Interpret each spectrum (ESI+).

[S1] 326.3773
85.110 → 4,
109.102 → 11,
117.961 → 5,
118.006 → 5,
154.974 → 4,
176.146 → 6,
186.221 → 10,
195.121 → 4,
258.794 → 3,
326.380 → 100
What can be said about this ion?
Unknown. RT = 18.0 min

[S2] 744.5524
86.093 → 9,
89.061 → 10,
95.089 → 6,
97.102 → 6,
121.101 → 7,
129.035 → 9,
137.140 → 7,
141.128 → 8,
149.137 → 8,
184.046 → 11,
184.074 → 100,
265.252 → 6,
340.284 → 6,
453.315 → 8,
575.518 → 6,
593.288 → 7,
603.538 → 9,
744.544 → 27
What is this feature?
The ion is C41H79NO8P+. Class: Glycerophospholipids. Confidence 0.90. RT = 23.8 min.
Peak formulas, by exact mass: 744.544 precursor; 340.284 C20H38NO3+; 265.252 C18H33O+; 184.074 C5H15NO4P+; 121.101 C9H13+

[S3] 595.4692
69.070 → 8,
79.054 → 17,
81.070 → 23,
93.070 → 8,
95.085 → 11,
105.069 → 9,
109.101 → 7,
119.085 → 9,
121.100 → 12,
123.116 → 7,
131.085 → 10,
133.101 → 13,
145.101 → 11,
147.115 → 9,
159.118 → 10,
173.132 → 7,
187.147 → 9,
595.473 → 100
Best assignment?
The ion is C39H63O4+. Class: Glycerolipids. Confidence 1.00. RT = 24.1 min.
Peak formulas, by exact mass: 595.473 precursor; 187.147 C14H19+; 173.132 C13H17+; 145.101 C11H13+; 133.101 C10H13+; 131.085 C10H11+; 123.116 C9H15+; 121.100 C9H13+; 119.085 C9H11+; 109.101 C8H13+; 105.069 C8H9+; 95.085 C7H11+; 93.070 C7H9+; 81.070 C6H9+; 79.054 C6H7+; 69.070 C5H9+

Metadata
Organism or sample type: Nepenthes x ventrata
Instrument: Bruker Daltonics maXis series
Sample metadata: treatment: untreated (no prey); method: concentrated injection, positive mode; time: 72 h; material: leaf blade; extract: polar (methanol buffer)
Project: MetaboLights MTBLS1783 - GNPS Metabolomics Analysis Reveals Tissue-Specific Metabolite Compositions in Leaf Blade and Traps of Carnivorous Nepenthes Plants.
